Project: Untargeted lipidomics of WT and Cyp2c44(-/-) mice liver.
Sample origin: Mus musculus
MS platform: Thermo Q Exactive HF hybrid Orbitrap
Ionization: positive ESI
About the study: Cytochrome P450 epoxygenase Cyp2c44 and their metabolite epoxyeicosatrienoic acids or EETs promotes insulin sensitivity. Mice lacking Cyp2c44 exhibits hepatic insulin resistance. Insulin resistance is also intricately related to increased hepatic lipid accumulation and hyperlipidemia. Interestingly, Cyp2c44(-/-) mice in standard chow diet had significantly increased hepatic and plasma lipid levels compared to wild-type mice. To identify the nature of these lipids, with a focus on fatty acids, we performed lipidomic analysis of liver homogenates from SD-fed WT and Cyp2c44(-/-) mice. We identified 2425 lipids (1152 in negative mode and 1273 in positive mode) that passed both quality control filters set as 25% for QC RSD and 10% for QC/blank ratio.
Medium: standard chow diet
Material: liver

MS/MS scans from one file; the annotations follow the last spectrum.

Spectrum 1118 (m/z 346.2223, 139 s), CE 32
97.065 (100, C6H9O+), 99.044 (75, C5H7O2+), 113.059 (70, C6H9O2+), 123.080 (54), 111.080 (44, C7H11O+), 101.060 (42, C5H9O2+), 69.070 (42, C5H9+), 95.085 (41, C7H11+), 109.101 (35, C8H13+), 125.096 (31, C8H13O+), 141.091 (31, C8H13O2+), 83.085 (31, C6H11+), 346.225 (29, C17H32NO6+ (precursor)), 115.075 (28, C6H11O2+), 329.196 (28, C17H29O6+ (loss of NH3)), 137.096 (27, C9H13O+), 123.116 (26), 121.101 (24), 81.070 (24, C6H9+), 157.086 (23, C8H13O3+ (loss of C9H19NO3)), 59.049 (21, C3H7O+), 99.080 (21, C6H11O+), 109.065 (20, C7H9O+), 55.054 (20, C4H7+), 311.185 (18, C17H27O5+ (loss of H2O + NH3)), 107.085 (18, C8H11+), 212.989 (17), 169.086 (17, C9H13O3+ (loss of C8H19NO3)), 295.190 (16), 169.122 (16, C10H17O2+ (loss of C7H15NO4)), 93.070 (15, C7H9+), 71.049 (15, C4H7O+), 85.065 (14, C5H9O+), 67.054 (14, C5H7+), 135.117 (13, C10H15+), 127.075 (12, C7H11O2+)
Spectrum 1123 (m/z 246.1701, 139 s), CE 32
197.117 (100, C11H17O3+ (loss of CH7NO)), 169.086 (89, C9H13O3+ (loss of C3H11NO)), 109.101 (88, C8H13+ (loss of C4H11NO4)), 211.132 (78, C12H19O3+ (loss of H2O + NH3)), 109.065 (63, C7H9O+ (loss of C5H15NO3)), 127.111 (56, C8H15O+ (loss of C4H9NO3)), 179.106 (42, C11H15O2+ (loss of CH9NO2)), 193.122 (35, C12H17O2+ (loss of 2 H2O + NH3)), 123.117 (32), 229.143 (24, C12H21O4+ (loss of NH3)), 229.106 (20), 101.060 (20, C5H9O2+ (loss of C7H15NO2)), 123.080 (20), 151.112 (19, C10H15O+ (loss of C2H9NO3)), 173.116 (17, C9H17O3+ (loss of C3H7NO)), 147.116 (15, C11H15+ (loss of CH9NO4)), 137.096 (14, C9H13O+ (loss of C3H11NO3)), 155.106 (14, C9H15O2+ (loss of C3H9NO2)), 81.070 (14, C6H9+ (loss of C6H15NO4)), 169.122 (13, C10H17O2+ (loss of C2H7NO2)), 113.060 (13, C6H9O2+ (loss of C6H15NO2)), 183.137 (12, C11H19O2+ (loss of CH5NO2)), 135.080 (11, C9H11O+ (loss of C3H13NO3)), 107.085 (11, C8H11+ (loss of C4H13NO4)), 161.096 (10, C11H13O+ (loss of CH11NO3)), 133.101 (9, C10H13+ (loss of C2H11NO4)), 111.044 (9, C6H7O2+ (loss of C6H17NO2)), 175.112 (9, C12H15O+ (loss of H9NO3)), 119.085 (8, C9H11+ (loss of C3H13NO4)), 95.085 (8, C7H11+ (loss of C5H13NO4)), 141.091 (8, C8H13O2+ (loss of C4H11NO2)), 187.096 (7, C9H15O4+ (loss of C3H9N)), 127.075 (6, C7H11O2+ (loss of C5H13NO2)), 97.065 (6, C6H9O+ (loss of C6H15NO3)), 165.127 (6, C11H17O+ (loss of CH7NO3)), 83.085 (5, C6H11+ (loss of C6H13NO4))
Spectrum 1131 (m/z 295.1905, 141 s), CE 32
109.101 (100, C8H13+ (loss of C9H14O4)), 123.080 (100), 97.065 (50, C6H9O+ (loss of C11H18O3)), 95.085 (50, C7H11+), 277.216 (48), 295.190 (46, C17H27O4+ (precursor)), 149.132 (46, C11H17+ (loss of C6H10O4)), 99.044 (40, C5H7O2+ (loss of C12H20O2)), 137.096 (37, C9H13O+ (loss of C8H14O3)), 121.101 (36), 107.085 (29, C8H11+ (loss of C9H16O4)), 149.023 (29, C8H5O3+ (loss of C9H22O)), 123.116 (27), 67.054 (25, C5H7+), 81.070 (25, C6H9+), 69.070 (24, C5H9+), 159.117 (23, C12H15+ (loss of C5H12O4)), 119.085 (22, C9H11+ (loss of C8H16O4)), 135.117 (21, C10H15+ (loss of C7H12O4)), 93.070 (20, C7H9+), 83.085 (17, C6H11+), 109.064 (17, C7H9O+ (loss of C10H18O3)), 277.180 (17, C17H25O3+ (loss of H2O)), 133.101 (16, C10H13+ (loss of C7H14O4)), 111.080 (16, C7H11O+ (loss of C10H16O3)), 179.107 (14, C11H15O2+ (loss of C6H12O2)), 125.096 (14, C8H13O+ (loss of C9H14O3)), 237.148 (13, C14H21O3+ (loss of C3H6O)), 139.075 (13, C8H11O2+ (loss of C9H16O2)), 177.127 (12, C12H17O+ (loss of C5H10O3)), 147.117 (12, C11H15+ (loss of C6H12O4)), 55.054 (12, C4H7+), 157.086 (12, C8H13O3+ (loss of C9H14O)), 57.070 (11, C4H9+), 99.080 (11, C6H11O+ (loss of C11H16O3)), 219.138 (11, C14H19O2+ (loss of C3H8O2))
Spectrum 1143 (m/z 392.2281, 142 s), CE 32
97.065 (100, C6H9O+), 99.044 (68, C5H7O2+), 113.060 (65, C6H9O2+), 57.034 (58, C3H5O+), 101.060 (50, C5H9O2+), 123.080 (48), 115.075 (48, C6H11O2+), 109.065 (31, C7H9O+), 95.085 (30, C7H11+), 59.049 (29, C3H7O+), 109.101 (26, C8H13+), 111.080 (25, C7H11O+), 69.070 (24, C5H9+), 73.065 (24, C4H9O+), 131.070 (23, C6H11O3+), 121.101 (23), 67.054 (23, C5H7+), 81.070 (22, C6H9+), 71.049 (21, C4H7O+), 55.054 (20, C4H7+), 83.085 (20, C6H11+), 157.086 (20, C8H13O3+), 99.080 (19, C6H11O+), 169.086 (18, C9H13O3+), 111.044 (17, C6H7O2+), 93.070 (17, C7H9+), 137.096 (16, C9H13O+), 85.065 (15, C5H9O+), 83.049 (14, C5H7O+), 119.085 (13, C9H11+), 79.054 (13, C6H7+), 141.091 (12, C8H13O2+), 123.117 (12), 127.075 (12, C7H11O2+), 85.028 (11, C4H5O2+), 95.049 (11, C6H7O+)
Spectrum 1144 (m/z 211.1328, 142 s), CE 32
151.112 (100, C10H15O+ (loss of C2H4O2)), 123.117 (55), 193.122 (43, C12H17O2+ (loss of H2O)), 147.117 (37, C11H15+ (loss of CH2O2 + H2O)), 109.101 (30, C8H13+ (loss of C4H6O3)), 123.080 (27), 95.085 (26, C7H11+ (loss of C5H8O3)), 107.085 (26, C8H11+ (loss of C4H8O3)), 211.131 (24, C12H19O3+ (precursor)), 119.085 (22, C9H11+ (loss of C3H8O3)), 133.101 (21, C10H13+ (loss of C2H6O3)), 109.065 (21, C7H9O+ (loss of C5H10O2)), 175.111 (21, C12H15O+ (loss of 2 H2O)), 179.106 (21), 111.080 (20, C7H11O+ (loss of C5H8O2)), 135.080 (19, C9H11O+ (loss of C3H8O2)), 81.070 (17, C6H9+ (loss of C6H10O3)), 153.091 (17, C9H13O2+ (loss of C3H6O)), 165.127 (16, C11H17O+ (loss of CH2O2)), 69.070 (15, C5H9+ (loss of C7H10O3)), 97.065 (15, C6H9O+ (loss of C6H10O2)), 137.096 (15, C9H13O+ (loss of C3H6O2)), 93.070 (14, C7H9+ (loss of C5H10O3)), 95.049 (14, C6H7O+ (loss of C6H12O2)), 83.049 (14, C5H7O+ (loss of C7H12O2)), 175.148 (13), 135.116 (13, C10H15+ (loss of C2H4O3)), 151.076 (12, C9H11O2+ (loss of C3H8O)), 113.059 (11, C6H9O2+ (loss of C6H10O)), 121.101 (10), 83.086 (10, C6H11+ (loss of C6H8O3)), 67.054 (9, C5H7+ (loss of C7H12O3)), 105.070 (9, C8H9+ (loss of C4H10O3)), 139.075 (8, C8H11O2+ (loss of C4H8O)), 153.055 (8), 125.096 (8, C8H13O+ (loss of C4H6O2))
Spectrum 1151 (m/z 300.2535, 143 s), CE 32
265.215 (100, C17H29O2+ (loss of H2O + NH3)), 283.227 (83, C17H31O3+ (loss of NH3)), 241.216 (77, C15H29O2+ (loss of C2H5NO)), 97.065 (51, C6H9O+), 109.101 (50, C8H13+ (loss of C9H21NO3)), 95.085 (46, C7H11+), 155.106 (41, C9H15O2+ (loss of C8H19NO)), 69.070 (31, C5H9+), 283.154 (30), 123.080 (26), 205.195 (23, C15H25+ (loss of C2H9NO3)), 135.116 (21, C10H15+ (loss of C7H19NO3)), 121.101 (19), 123.117 (18), 149.133 (17, C11H17+ (loss of C6H17NO3)), 83.085 (16, C6H11+), 107.085 (16, C8H11+ (loss of C9H23NO3)), 265.181 (15), 283.190 (14), 265.144 (14), 81.070 (14, C6H9+), 99.080 (14, C6H11O+), 113.059 (13, C6H9O2+ (loss of C11H25NO)), 151.148 (13, C11H19+ (loss of C6H15NO3)), 179.107 (12), 137.096 (12, C9H13O+ (loss of C8H21NO2)), 115.075 (12, C6H11O2+ (loss of C11H23NO)), 163.147 (12, C12H19+ (loss of C5H15NO3)), 225.184 (11, C14H25O2+ (loss of C3H9NO)), 55.054 (10, C4H7+), 85.065 (10, C5H9O+), 119.085 (10, C9H11+ (loss of C8H23NO3)), 93.070 (10, C7H9+), 111.044 (10, C6H7O2+ (loss of C11H27NO)), 99.044 (10, C5H7O2+), 125.096 (9, C8H13O+ (loss of C9H21NO2))
Spectrum 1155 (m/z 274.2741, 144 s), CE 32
274.274 (100, C16H36NO2+ (precursor)), 88.076 (7, C4H10NO+ (loss of C12H26O)), 239.127 (5), 106.086 (5, C4H12NO2+ (loss of C12H24)), 257.138 (5), 70.065 (4, C4H8N+), 256.263 (4, C16H34NO+ (loss of H2O)), 113.059 (4), 57.070 (3, C4H9+), 193.122 (3), 111.080 (2, C7H11O+ (loss of C9H25NO)), 101.060 (2, C5H9O2+ (loss of C11H27N)), 102.091 (2, C5H12NO+ (loss of C11H24O)), 221.118 (2), 211.132 (2), 109.101 (2, C8H13+ (loss of C8H23NO2)), 111.044 (2), 197.117 (1), 151.111 (1), 121.101 (1), 71.085 (1, C5H11+), 175.111 (1), 123.080 (1), 95.085 (1, C7H11+ (loss of C9H25NO2)), 109.064 (1), 97.065 (1, C6H9O+ (loss of C10H27NO)), 169.122 (1), 99.080 (1, C6H11O+ (loss of C10H25NO)), 183.101 (1), 257.173 (1), 186.132 (1), 99.044 (1), 69.070 (1, C5H9+), 139.111 (1, C9H15O+ (loss of C7H21NO)), 135.080 (1), 155.105 (1)
Spectrum 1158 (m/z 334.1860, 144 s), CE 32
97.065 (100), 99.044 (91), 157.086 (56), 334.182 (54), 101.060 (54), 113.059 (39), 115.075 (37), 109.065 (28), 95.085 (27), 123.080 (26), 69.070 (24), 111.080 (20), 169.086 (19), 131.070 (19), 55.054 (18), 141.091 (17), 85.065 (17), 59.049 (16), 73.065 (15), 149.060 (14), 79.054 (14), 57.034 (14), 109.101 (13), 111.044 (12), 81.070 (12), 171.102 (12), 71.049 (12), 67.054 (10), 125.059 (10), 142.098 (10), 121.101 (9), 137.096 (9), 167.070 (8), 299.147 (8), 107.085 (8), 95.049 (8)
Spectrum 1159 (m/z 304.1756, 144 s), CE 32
113.059 (100, C6H9O2+ (loss of C8H17NO4)), 97.065 (81, C6H9O+), 99.044 (78, C5H7O2+), 127.075 (73, C7H11O2+ (loss of C7H15NO4)), 101.060 (62, C5H9O2+), 111.080 (58, C7H11O+ (loss of C7H15NO5)), 169.086 (58, C9H13O3+ (loss of C5H13NO3)), 99.080 (58, C6H11O+), 123.080 (55), 95.085 (48, C7H11+), 109.065 (47, C7H9O+ (loss of C7H17NO5)), 269.138 (46, C14H21O5+ (loss of H2O + NH3)), 287.148 (42, C14H23O6+ (loss of NH3)), 109.101 (40, C8H13+ (loss of C6H13NO6)), 81.070 (40, C6H9+), 121.101 (40), 69.070 (39, C5H9+), 167.106 (37, C10H15O2+ (loss of C4H11NO4)), 59.049 (33, C3H7O+), 227.128 (32, C12H19O4+ (loss of C2H7NO2)), 185.117 (31, C10H17O3+ (loss of C4H9NO3)), 71.049 (29, C4H7O+), 123.117 (29), 93.070 (26, C7H9+), 141.091 (26, C8H13O2+ (loss of C6H13NO4)), 115.075 (26, C6H11O2+ (loss of C8H15NO4)), 287.186 (26), 304.173 (24, C14H26NO6+ (precursor)), 167.070 (24, C9H11O3+ (loss of C5H15NO3)), 125.060 (23, C7H9O2+ (loss of C7H17NO4)), 139.112 (23, C9H15O+ (loss of C5H11NO5)), 91.054 (23, C7H7+), 83.049 (22, C5H7O+), 111.044 (21, C6H7O2+ (loss of C8H19NO4)), 85.065 (21, C5H9O+), 55.054 (21, C4H7+)
Spectrum 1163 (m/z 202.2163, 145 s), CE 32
202.216 (100, C12H28NO+ (precursor)), 142.159 (78, C9H20N+ (loss of C3H8O)), 100.112 (7, C6H14N+ (loss of C6H14O)), 129.138 (5), 167.106 (5), 184.206 (4, C12H26N+ (loss of H2O)), 112.112 (4), 146.154 (3), 86.096 (3)
Spectrum 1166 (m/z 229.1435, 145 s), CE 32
109.101 (100, C8H13+ (loss of C4H8O4)), 127.111 (60, C8H15O+ (loss of C4H6O3)), 109.065 (47, C7H9O+ (loss of C5H12O3)), 169.086 (28, C9H13O3+ (loss of C3H8O)), 197.117 (27, C11H17O3+ (loss of CH4O)), 123.116 (26), 179.106 (24, C11H15O2+ (loss of CH6O2)), 123.080 (22), 81.070 (18, C6H9+ (loss of C6H12O4)), 151.111 (18, C10H15O+ (loss of C2H6O3)), 95.085 (17, C7H11+ (loss of C5H10O4)), 137.096 (16, C9H13O+ (loss of C3H8O3)), 173.117 (15, C9H17O3+ (loss of C3H4O)), 193.122 (14, C12H17O2+ (loss of 2 H2O)), 147.117 (12, C11H15+ (loss of CH6O4)), 133.101 (12, C10H13+ (loss of C2H8O4)), 107.085 (11, C8H11+ (loss of C4H10O4)), 119.085 (11, C9H11+ (loss of C3H10O4)), 211.132 (11, C12H19O3+ (loss of H2O)), 69.070 (10, C5H9+ (loss of C7H12O4)), 101.059 (10, C5H9O2+ (loss of C7H12O2)), 155.105 (10, C9H15O2+ (loss of C3H6O2)), 161.096 (10, C11H13O+ (loss of CH8O3)), 97.065 (10, C6H9O+ (loss of C6H12O3)), 113.060 (9, C6H9O2+ (loss of C6H12O2)), 111.081 (8, C7H11O+ (loss of C5H10O3)), 155.119 (8), 135.080 (8, C9H11O+ (loss of C3H10O3)), 155.070 (7, C8H11O3+ (loss of C4H10O)), 83.085 (7, C6H11+ (loss of C6H10O4)), 67.054 (7, C5H7+ (loss of C7H14O4)), 127.075 (6, C7H11O2+ (loss of C5H10O2)), 151.075 (6, C9H11O2+ (loss of C3H10O2)), 95.049 (6, C6H7O+ (loss of C6H14O3)), 169.121 (6, C10H17O2+ (loss of C2H4O2)), 85.065 (6, C5H9O+ (loss of C7H12O3))
Spectrum 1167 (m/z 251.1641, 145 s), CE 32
251.164 (100, C15H23O3+ (precursor)), 123.080 (59), 233.153 (30, C15H21O2+ (loss of H2O)), 109.101 (25, C8H13+ (loss of C7H10O3)), 121.101 (22), 95.085 (18, C7H11+ (loss of C8H12O3)), 119.085 (18, C9H11+ (loss of C6H12O3)), 107.085 (17, C8H11+ (loss of C7H12O3)), 191.142 (16, C13H19O+ (loss of C2H4O2)), 187.148 (16), 159.116 (15, C12H15+ (loss of C3H8O3)), 147.117 (15, C11H15+ (loss of C4H8O3)), 111.044 (14, C6H7O2+ (loss of C9H16O)), 133.101 (14, C10H13+ (loss of C5H10O3)), 81.070 (14, C6H9+ (loss of C9H14O3)), 97.065 (13, C6H9O+ (loss of C9H14O2)), 69.070 (13, C5H9+ (loss of C10H14O3)), 123.117 (13), 135.117 (13, C10H15+ (loss of C5H8O3)), 137.096 (12, C9H13O+ (loss of C6H10O2)), 113.060 (12, C6H9O2+ (loss of C9H14O)), 193.122 (12), 93.070 (11, C7H9+ (loss of C8H14O3)), 83.085 (11, C6H11+ (loss of C9H12O3)), 149.096 (11, C10H13O+ (loss of C5H10O2)), 167.106 (11), 145.101 (10, C11H13+ (loss of C4H10O3)), 175.111 (10, C12H15O+ (loss of C3H8O2)), 173.132 (10, C13H17+ (loss of C2H6O3)), 109.064 (9, C7H9O+ (loss of C8H14O2)), 215.143 (9, C15H19O+ (loss of 2 H2O)), 163.111 (9, C11H15O+ (loss of C4H8O2)), 67.054 (9, C5H7+ (loss of C10H16O3)), 111.080 (9, C7H11O+ (loss of C8H12O2)), 151.111 (8, C10H15O+ (loss of C5H8O2)), 59.049 (8, C3H7O+ (loss of C12H16O2))
Spectrum 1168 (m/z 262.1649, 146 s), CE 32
169.086 (100, C9H13O3+ (loss of C3H11NO2)), 227.127 (54, C12H19O4+ (loss of H2O + NH3)), 101.060 (49, C5H9O2+ (loss of C7H15NO3)), 109.065 (42, C7H9O+ (loss of C5H15NO4)), 127.075 (31, C7H11O2+ (loss of C5H13NO3)), 167.106 (30, C10H15O2+ (loss of C2H9NO3)), 99.080 (24, C6H11O+ (loss of C6H13NO4)), 97.065 (24, C6H9O+ (loss of C6H15NO4)), 123.080 (22), 121.101 (21), 113.060 (18, C6H9O2+ (loss of C6H15NO3)), 185.116 (14, C10H17O3+ (loss of C2H7NO2)), 111.080 (12, C7H11O+ (loss of C5H13NO4)), 245.138 (12, C12H21O5+ (loss of NH3)), 95.085 (11, C7H11+ (loss of C5H13NO5)), 125.059 (11, C7H9O2+ (loss of C5H15NO3)), 139.112 (11, C9H15O+ (loss of C3H9NO4)), 111.044 (10, C6H7O2+ (loss of C6H17NO3)), 81.070 (9, C6H9+ (loss of C6H15NO5)), 57.034 (9, C3H5O+), 71.049 (8, C4H7O+ (loss of C8H17NO4)), 99.044 (7, C5H7O2+ (loss of C7H17NO3)), 149.096 (7, C10H13O+ (loss of C2H11NO4)), 185.080 (7, C9H13O4+ (loss of C3H11NO)), 209.117 (7, C12H17O3+ (loss of 2 H2O + NH3)), 107.085 (7, C8H11+ (loss of C4H13NO5)), 83.049 (7, C5H7O+ (loss of C7H17NO4)), 117.055 (7, C5H9O3+ (loss of C7H15NO2)), 115.075 (6, C6H11O2+ (loss of C6H13NO3)), 79.054 (6, C6H7+ (loss of C6H17NO5)), 85.064 (6, C5H9O+ (loss of C7H15NO4)), 109.101 (6, C8H13+ (loss of C4H11NO5)), 93.070 (5, C7H9+ (loss of C5H15NO5)), 59.049 (5, C3H7O+), 55.054 (5, C4H7+), 123.116 (5)
Spectrum 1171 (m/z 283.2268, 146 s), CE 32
265.216 (100, C17H29O2+ (loss of H2O)), 109.101 (47, C8H13+ (loss of C9H18O3)), 95.085 (40, C7H11+ (loss of C10H20O3)), 69.070 (35, C5H9+), 123.080 (32), 97.065 (29, C6H9O+ (loss of C11H22O2)), 241.216 (28, C15H29O2+ (loss of C2H2O)), 151.148 (21, C11H19+ (loss of C6H12O3)), 149.132 (20, C11H17+ (loss of C6H14O3)), 123.116 (19), 121.101 (19), 81.070 (18, C6H9+), 107.085 (16, C8H11+ (loss of C9H20O3)), 135.116 (15, C10H15+ (loss of C7H16O3)), 119.085 (14, C9H11+ (loss of C8H20O3)), 83.085 (13, C6H11+), 205.195 (12, C15H25+ (loss of C2H6O3)), 137.096 (12, C9H13O+ (loss of C8H18O2)), 111.044 (11, C6H7O2+ (loss of C11H24O)), 265.181 (11), 133.101 (10, C10H13+ (loss of C7H18O3)), 189.163 (10, C14H21+ (loss of C3H10O3)), 93.070 (10, C7H9+ (loss of C10H22O3)), 113.059 (10, C6H9O2+ (loss of C11H22O)), 85.065 (9, C5H9O+ (loss of C12H22O2)), 111.117 (9, C8H15+ (loss of C9H16O3)), 111.080 (9, C7H11O+ (loss of C10H20O2)), 125.096 (9, C8H13O+ (loss of C9H18O2)), 67.054 (8, C5H7+), 127.111 (8, C8H15O+ (loss of C9H16O2)), 159.116 (8), 109.065 (8, C7H9O+ (loss of C10H22O2)), 163.148 (8, C12H19+ (loss of C5H12O3)), 55.054 (8, C4H7+), 99.080 (8, C6H11O+ (loss of C11H20O2)), 73.065 (8, C4H9O+)
Spectrum 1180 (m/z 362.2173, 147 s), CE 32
97.065 (100, C6H9O+), 99.044 (98, C5H7O2+), 362.215 (64, C17H32NO7+ (precursor)), 113.060 (48, C6H9O2+), 101.060 (43, C5H9O2+), 157.086 (33, C8H13O3+), 123.080 (32), 115.075 (30, C6H11O2+), 111.080 (28, C7H11O+), 95.085 (28, C7H11+), 73.065 (26, C4H9O+), 55.054 (24, C4H7+), 59.049 (23, C3H7O+), 57.034 (23, C3H5O+), 71.049 (21, C4H7O+), 67.054 (21, C5H7+), 69.070 (21, C5H9+), 345.190 (19, C17H29O7+ (loss of NH3)), 109.101 (18, C8H13+), 85.065 (18, C5H9O+), 109.065 (17, C7H9O+), 93.070 (16, C7H9+), 81.070 (16, C6H9+), 121.101 (13), 83.085 (13, C6H11+), 95.049 (12, C6H7O+), 141.091 (12, C8H13O2+), 79.054 (11, C6H7+), 99.080 (11, C6H11O+), 131.070 (10, C6H11O3+), 107.085 (10, C8H11+), 327.180 (9, C17H27O6+ (loss of H2O + NH3)), 137.096 (9, C9H13O+), 153.090 (8, C9H13O2+), 83.049 (8, C5H7O+), 139.075 (8, C8H11O2+)
Spectrum 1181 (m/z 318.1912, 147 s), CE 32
97.065 (100, C6H9O+), 99.044 (90, C5H7O2+), 318.189 (56, C15H28NO6+ (precursor)), 101.060 (52, C5H9O2+), 113.060 (49, C6H9O2+), 95.085 (43, C7H11+), 157.086 (42, C8H13O3+ (loss of C7H15NO3)), 109.101 (41, C8H13+), 115.075 (41, C6H11O2+), 301.164 (40, C15H25O6+ (loss of NH3)), 123.080 (33), 69.070 (33, C5H9+), 59.049 (25, C3H7O+), 111.080 (24, C7H11O+), 137.096 (23, C9H13O+ (loss of C6H15NO5)), 55.054 (21, C4H7+), 81.070 (20, C6H9+), 109.065 (20, C7H9O+), 83.085 (19, C6H11+), 283.154 (18, C15H23O5+ (loss of H2O + NH3)), 99.080 (18, C6H11O+), 169.086 (16, C9H13O3+ (loss of C6H15NO3)), 123.117 (15), 121.101 (15), 141.091 (14, C8H13O2+ (loss of C7H15NO4)), 111.044 (14, C6H7O2+), 67.054 (13, C5H7+), 95.049 (13, C6H7O+), 155.107 (13, C9H15O2+ (loss of C6H13NO4)), 125.096 (12, C8H13O+ (loss of C7H15NO5)), 107.085 (12, C8H11+), 57.034 (12, C3H5O+), 183.101 (11, C10H15O3+ (loss of C5H13NO3)), 93.070 (11, C7H9+), 71.049 (11, C4H7O+), 223.133 (10, C13H19O3+ (loss of C2H9NO3))
Spectrum 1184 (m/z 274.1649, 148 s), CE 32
239.127 (100, C13H19O4+ (loss of H2O + NH3)), 257.138 (80, C13H21O5+ (loss of NH3)), 113.059 (65, C6H9O2+ (loss of C7H15NO3)), 193.122 (50, C12H17O2+ (loss of CH7NO3)), 88.076 (43), 101.060 (42, C5H9O2+ (loss of C8H15NO3)), 111.080 (41, C7H11O+ (loss of C6H13NO4)), 221.117 (38, C13H17O3+ (loss of 2 H2O + NH3)), 211.132 (34, C12H19O3+ (loss of CH5NO2)), 121.101 (27), 111.044 (27, C6H7O2+ (loss of C7H17NO3)), 197.117 (27, C11H17O3+ (loss of C2H7NO2)), 106.086 (25), 57.070 (24, C4H9+), 109.065 (23, C7H9O+ (loss of C6H15NO4)), 256.262 (23), 109.101 (23, C8H13+ (loss of C5H11NO5)), 175.111 (21, C12H15O+ (loss of CH9NO4)), 151.111 (21, C10H15O+ (loss of C3H9NO4)), 70.065 (20), 123.117 (20), 97.065 (20, C6H9O+ (loss of C7H15NO4)), 185.128 (20), 257.174 (19), 169.122 (18, C10H17O2+ (loss of C3H7NO3)), 95.085 (18, C7H11+ (loss of C6H13NO5)), 186.132 (18), 84.081 (17), 123.080 (17), 179.106 (16, C11H15O2+ (loss of C2H9NO3)), 99.080 (16, C6H11O+ (loss of C7H13NO4)), 116.071 (15), 199.096 (13, C10H15O4+ (loss of C3H9NO)), 139.112 (13, C9H15O+ (loss of C4H9NO4)), 147.116 (13, C11H15+ (loss of C2H9NO5)), 107.085 (13, C8H11+ (loss of C5H13NO5))
Spectrum 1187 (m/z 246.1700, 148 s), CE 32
197.117 (100, C11H17O3+ (loss of CH7NO)), 169.086 (88, C9H13O3+ (loss of C3H11NO)), 109.101 (85, C8H13+ (loss of C4H11NO4)), 211.132 (76, C12H19O3+ (loss of H2O + NH3)), 109.065 (64, C7H9O+ (loss of C5H15NO3)), 127.111 (51, C8H15O+ (loss of C4H9NO3)), 179.106 (38, C11H15O2+ (loss of CH9NO2)), 193.122 (38, C12H17O2+ (loss of 2 H2O + NH3)), 123.117 (37), 229.143 (25, C12H21O4+ (loss of NH3)), 151.111 (23, C10H15O+ (loss of C2H9NO3)), 229.107 (22), 123.080 (20), 101.060 (20, C5H9O2+ (loss of C7H15NO2)), 147.116 (18, C11H15+ (loss of CH9NO4)), 81.070 (17, C6H9+ (loss of C6H15NO4)), 173.117 (17, C9H17O3+ (loss of C3H7NO)), 135.080 (15, C9H11O+ (loss of C3H13NO3)), 113.059 (15, C6H9O2+ (loss of C6H15NO2)), 169.121 (14, C10H17O2+ (loss of C2H7NO2)), 183.137 (14, C11H19O2+ (loss of CH5NO2)), 137.096 (13, C9H13O+ (loss of C3H11NO3)), 155.106 (13, C9H15O2+ (loss of C3H9NO2)), 95.085 (12, C7H11+ (loss of C5H13NO4)), 107.085 (11, C8H11+ (loss of C4H13NO4)), 119.085 (11, C9H11+ (loss of C3H13NO4)), 161.096 (9, C11H13O+ (loss of CH11NO3)), 133.101 (8, C10H13+ (loss of C2H11NO4)), 211.099 (8), 97.065 (7, C6H9O+ (loss of C6H15NO3)), 111.044 (7, C6H7O2+ (loss of C6H17NO2)), 111.080 (7, C7H11O+ (loss of C5H13NO3)), 175.111 (7, C12H15O+ (loss of H9NO3)), 69.070 (6, C5H9+ (loss of C7H15NO4)), 141.091 (6, C8H13O2+ (loss of C4H11NO2)), 165.127 (6, C11H17O+ (loss of CH7NO3))

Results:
1118 (346.2223): Composition C17H32NO6+; not identified further.
1123 (246.1701): Composition C12H24NO4+; not identified further.
1131 (295.1905): Composition C17H27O4+; not identified further.
1143 (392.2281): Likely formula C18H30O8 ([M+NH4]+, ion C18H34NO8+).
1144 (211.1328): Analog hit: 2-(6-hydroxy-6-methyloctyl)-2H-furan-5-one | CCC(C)(O)CCCCCC1C=CC(=O)O1 | [M+H-H2O]+ | delta +1.9793 | +O -CH2. Ion formula C12H19O3+. The link is tentative. Possibly an in-source product of 1123.
1151 (300.2535): Likely formula C17H30O3 ([M+NH4]+, ion C17H34NO3+).
1155 (274.2741): Composition C16H36NO2+; not identified further.
Chance of each structure: 0.30 Lauryldiethanolamine, CCCCCCCCCCCCN(CCO)CCO as [M+H]+; 0.29 Palmitic acid, CCCCCCCCCCCCCCCC(=O)O as [M+NH4]+; 0.03 Methyl pentadecanoate, CCCCCCCCCCCCCCC(=O)OC as [M+NH4]+; 0.38 none of these
1158 (334.1860): Unknown.
1159 (304.1756): Likely formula C14H22O6 ([M+NH4]+, ion C14H26NO6+).
1163 (202.2163): Likely formula C12H27NO ([M+H]+, ion C12H28NO+). Class: Organonitrogen compounds.
Chance of each structure for C12H27NO [M+H]+: 0.16 4-(dibutylamino)butan-2-ol, CCCCN(CCCC)CCC(C)O (in silico); 0.84 none of these
1166 (229.1435): Composition C12H21O4+; not identified further.
1167 (251.1641): Level 3: related to the [M+H-H2O]+ ion of 5-hydroxyculmorin, CC1(C)C(O)CCC2(C)C3C(O)CC2(C)C(O)C31, with +O -H2 (+13.9793 Da). That gives C15H23O3+. Suggests CH2 oxidized to a carbonyl. The scaffold is a hypothesis.
1168 (262.1649): Composition C12H24NO5+; not identified further.
1171 (283.2268): Composition C17H31O3+; not identified further.
1180 (362.2173): Tentative composition C17H32NO7+.
1181 (318.1912): Composition C15H28NO6+; not identified further.
1184 (274.1649): Composition C13H24NO5+; not identified further.
1187 (246.1700): Composition C12H24NO4+; not identified further.
